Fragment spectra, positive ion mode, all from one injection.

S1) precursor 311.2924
strong (>30%): 311.2934 [C20H39O2+ precursor] 265.2499 [C18H33O+ loss of C2H6O] 247.2404 [C18H31+ loss of C2H8O2]
medium (5-30%): 263.2352 [C18H31O+ loss of C2H8O] 309.2782 245.2250 [C18H29+ loss of C2H10O2] 163.1464 [C12H19+] 135.1154 [C10H15+] 266.2536 149.1325 [C11H17+] 97.1015 [C7H13+] 111.0804 [C7H11O+] 95.0849 [C7H11+] 125.1311 [C9H17+] 123.1157 [C9H15+] 264.2381 248.2448 111.1162 [C8H15+] 139.1092 121.0983
weak (<5%): 97.0636 [C6H9O+] 246.2280
Call: Composition C20H39O2+; not identified further. Likely class: Fatty Acyls. May be an in-source fragment. Estimated probability 1.00. tR 0.3 min.

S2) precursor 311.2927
strong (>30%): 311.2920 [C20H39O2+ precursor] 265.2513 [C18H33O+ loss of C2H6O] 247.2414 [C18H31+ loss of C2H8O2] 263.2344 [C18H31O+ loss of C2H8O]
medium (5-30%): 245.2247 [C18H29+ loss of C2H10O2] 309.2779 95.0854 [C7H11+] 97.1009 [C7H13+] 266.2536 83.0869 [C6H11+] 135.1152 [C10H15+] 109.1001 [C8H13+] 139.1122 [C9H15O+] 153.1255 [C10H17O+] 107.0837 121.1013 [C9H13+] 264.2366 97.0622 191.1763 81.0690 [C6H9+] 163.1471 [C12H19+] 246.2303
Call: Composition C20H39O2+; not identified further. May be an in-source fragment. Estimated probability 1.00. tR 0.3 min.

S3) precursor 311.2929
strong (>30%): 311.2920 [C20H39O2+ precursor] 265.2505 [C18H33O+ loss of C2H6O] 247.2413 [C18H31+ loss of C2H8O2]
medium (5-30%): 263.2339 [C18H31O+ loss of C2H8O] 266.2503 245.2218 121.1007 [C9H13+] 264.2422 97.1005 [C7H13+] 83.0859 [C6H11+] 309.2758 135.1160 [C10H15+] 163.1458 149.1323 [C11H17+] 157.1233 [C9H17O2+] 248.2456 81.0711 [C6H9+] 111.1170 [C8H15+] 125.0958 [C8H13O+] 123.1148 107.0844 [C8H11+] 101.0590 [C5H9O2+]
Call: Composition C20H39O2+; not identified further. Likely class: Fatty Acyls. May be an in-source fragment. Estimated probability 1.00. tR 0.3 min.

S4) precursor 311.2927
strong (>30%): 311.2920 [C20H39O2+ precursor] 265.2513 [C18H33O+ loss of C2H6O] 247.2403 [C18H31+ loss of C2H8O2]
medium (5-30%): 309.2784 81.0696 [C6H9+] 83.0853 [C6H11+] 266.2549 263.2358 [C18H31O+ loss of C2H8O] 135.1168 [C10H15+] 149.1322 [C11H17+] 245.2248 [C18H29+ loss of C2H10O2] 97.1006 [C7H13+] 163.1481 [C12H19+] 109.1026 [C8H13+] 121.0995 [C9H13+] 264.2418 111.1176 [C8H15+] 139.1125 [C9H15O+] 248.2450 246.2263 123.1170 [C9H15+] 95.0853 [C7H11+]
Call: Composition C20H39O2+; not identified further. Likely class: Fatty Acyls. May be an in-source fragment. Estimated probability 1.00. tR 0.8 min.

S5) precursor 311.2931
strong (>30%): 311.2933 [C20H39O2+ precursor] 265.2507 [C18H33O+ loss of C2H6O]
medium (5-30%): 247.2391 [C18H31+ loss of C2H8O2] 263.2340 [C18H31O+ loss of C2H8O] 83.0858 [C6H11+] 121.0995 [C9H13+] 245.2244 [C18H29+ loss of C2H10O2] 266.2547 309.2773 97.1005 [C7H13+] 248.2439 95.0856 [C7H11+] 123.1155 [C9H15+] 125.1308 [C9H17+] 135.1147 149.1304 111.1153 [C8H15+] 97.0632 [C6H9O+] 163.1454 85.1009 [C6H13+] 109.1008 [C8H13+] 264.2402
Call: Composition C20H39O2+; not identified further. Likely class: Fatty Acyls. May be an in-source fragment. Estimated probability 1.00. tR 0.9 min.

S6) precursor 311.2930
strong (>30%): 311.2928 [C20H39O2+ precursor] 265.2512 [C18H33O+ loss of C2H6O] 247.2396 [C18H31+ loss of C2H8O2]
medium (5-30%): 245.2242 [C18H29+ loss of C2H10O2] 309.2769 263.2342 [C18H31O+ loss of C2H8O] 135.1160 [C10H15+] 83.0858 [C6H11+] 121.1010 [C9H13+] 163.1468 [C12H19+] 266.2531 97.1002 [C7H13+] 81.0699 [C6H9+] 149.1310 [C11H17+] 95.0847 [C7H11+] 111.1161 [C8H15+] 248.2430 97.0629 [C6H9O+] 109.1006 [C8H13+] 264.2358 125.1301 107.0841 [C8H11+]
Call: Composition C20H39O2+; not identified further. Likely class: Fatty Acyls. May be an in-source fragment. Estimated probability 1.00. tR 0.9 min.

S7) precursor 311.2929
strong (>30%): 311.2929 [C20H39O2+ precursor] 265.2512 [C18H33O+ loss of C2H6O] 247.2401 [C18H31+ loss of C2H8O2]
medium (5-30%): 135.1163 [C10H15+] 263.2337 309.2753 245.2238 83.0852 [C6H11+] 97.1009 [C7H13+] 266.2553 149.1316 [C11H17+] 121.0996 [C9H13+] 95.0841 [C7H11+] 81.0704 [C6H9+] 125.1319 [C9H17+] 97.0642 [C6H9O+] 139.1093 264.2385 109.0999 [C8H13+] 111.1155 [C8H15+] 125.0961 [C8H13O+] 123.1133
Call: Tentative: FA 18:1 ethyl ester (C20H38O2, [M+H]+). Double-bond position and branching are not determined. Class: fatty acid ester. tR 1.4 min.

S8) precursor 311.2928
strong (>30%): 311.2926 [C20H39O2+ precursor] 265.2494 [C18H33O+ loss of C2H6O] 247.2403 [C18H31+ loss of C2H8O2]
medium (5-30%): 245.2251 [C18H29+ loss of C2H10O2] 263.2332 135.1155 [C10H15+] 83.0859 [C6H11+] 95.0857 [C7H11+] 248.2429 97.0998 [C7H13+] 309.2756 111.1159 [C8H15+] 266.2531 123.1152 [C9H15+] 149.1314 [C11H17+] 163.1440 81.0708 [C6H9+] 121.0994 [C9H13+] 246.2281 137.1312 [C10H17+] 285.2812 [C18H37O2+ loss of C2H2] 125.0945 [C8H13O+]
Call: Composition C20H39O2+; not identified further. Likely class: Fatty Acyls. May be an in-source fragment. Estimated probability 1.00. tR 1.4 min.

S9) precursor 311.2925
strong (>30%): 311.2930 [C20H39O2+ precursor] 265.2502 [C18H33O+ loss of C2H6O] 247.2408 [C18H31+ loss of C2H8O2]
medium (5-30%): 263.2357 [C18H31O+ loss of C2H8O] 245.2236 [C18H29+ loss of C2H10O2] 309.2759 266.2532 149.1308 [C11H17+] 135.1154 [C10H15+] 83.0850 [C6H11+] 97.1001 [C7H13+] 111.1167 [C8H15+] 123.1160 [C9H15+] 109.1004 [C8H13+] 246.2270 95.0850 [C7H11+] 139.1091 264.2366 81.0695 [C6H9+] 121.0994 [C9H13+] 97.0635 [C6H9O+] 177.1625
Call: Composition C20H39O2+; not identified further. Likely class: Fatty Acyls. May be an in-source fragment. Estimated probability 1.00. tR 1.4 min.

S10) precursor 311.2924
strong (>30%): 311.2930 [C20H39O2+ precursor] 265.2503 [C18H33O+ loss of C2H6O] 247.2415 [C18H31+ loss of C2H8O2] 263.2357 [C18H31O+ loss of C2H8O]
medium (5-30%): 245.2240 [C18H29+ loss of C2H10O2] 309.2767 266.2537 135.1152 [C10H15+] 95.0840 [C7H11+] 97.1003 [C7H13+] 123.1144 264.2391 109.1006 [C8H13+] 83.0852 [C6H11+] 151.1463 [C11H19+] 81.0693 [C6H9+] 177.1614 167.1410 125.1328 [C9H17+] 149.1281 163.1475 [C12H19+] 111.1157 [C8H15+]
Call: Composition C20H39O2+; not identified further. Likely class: Fatty Acyls. May be an in-source fragment. Estimated probability 1.00. tR 1.4 min.

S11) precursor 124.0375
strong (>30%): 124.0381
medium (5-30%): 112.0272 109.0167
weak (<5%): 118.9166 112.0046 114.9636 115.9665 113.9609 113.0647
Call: No confident match or formula. tR 3.4 min.

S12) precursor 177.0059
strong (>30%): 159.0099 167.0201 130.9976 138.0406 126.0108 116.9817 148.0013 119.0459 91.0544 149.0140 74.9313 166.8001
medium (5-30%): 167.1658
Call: Not annotated. tR 4.4 min.

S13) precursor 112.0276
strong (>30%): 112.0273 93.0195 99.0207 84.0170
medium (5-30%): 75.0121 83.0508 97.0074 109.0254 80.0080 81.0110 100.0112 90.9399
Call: Not annotated. tR 4.7 min.

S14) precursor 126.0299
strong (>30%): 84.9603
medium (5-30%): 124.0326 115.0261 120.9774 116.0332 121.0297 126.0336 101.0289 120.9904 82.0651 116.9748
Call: Not annotated. tR 5.9 min.

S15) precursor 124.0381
strong (>30%): 124.0388 [C6H6NO2+ precursor]
medium (5-30%): 106.0276 [C6H4NO+ loss of H2O]
weak (<5%): 87.9945 78.0333 [C5H4N+ loss of CH2O2] 80.0479 [C5H6N+ loss of CO2]
Call: Likely formula C6H5NO2 ([M+H]+, ion C6H6NO2+). Estimated probability 0.93. tR 6.2 min.
Structure candidates for C6H5NO2 [M+H]+, most likely first: nicotinic acid, O=C(O)c1cccnc1: 41% | Picolinic acid, O=C(O)c1ccccn1: 4% | other: 55%

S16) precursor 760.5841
strong (>30%): 184.0720 [C5H15NO4P+] 760.5848 [C42H83NO8P+ precursor]
medium (5-30%): 185.0758
weak (<5%): 255.8917
Call: [M+H]+ of PC 34:1, C42H82NO8P (rule-based lipid annotation). Sum composition; the individual chains are not resolved. tR 7.4 min.

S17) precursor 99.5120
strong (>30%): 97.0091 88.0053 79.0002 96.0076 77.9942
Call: Unknown. tR 7.7 min.

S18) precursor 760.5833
strong (>30%): 184.0715 [C5H15NO4P+] 760.5892 [C42H83NO8P+ precursor]
medium (5-30%): 185.0757
Call: Fragments are those of a phosphatidylcholine. Mass fits PC 34:1, C42H82NO8P, as [M+H]+. tR 7.9 min.

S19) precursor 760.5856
strong (>30%): 184.0718 [C5H15NO4P+] 760.5861 [C42H83NO8P+ precursor]
medium (5-30%): 185.0770
weak (<5%): 757.4686
Call: Lipid: PC 34:1 (C42H82NO8P, [M+H]+). tR 7.9 min.

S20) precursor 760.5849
strong (>30%): 184.0715 [C5H15NO4P+] 760.5888 [C42H83NO8P+ precursor]
medium (5-30%): 124.9982 [C2H6O4P+]
Call: Level 3: PC 34:1 | C42H82NO8P | [M+H]+. tR 7.9 min.

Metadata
Acquired on: maXis
This injection: run type: blank
Project: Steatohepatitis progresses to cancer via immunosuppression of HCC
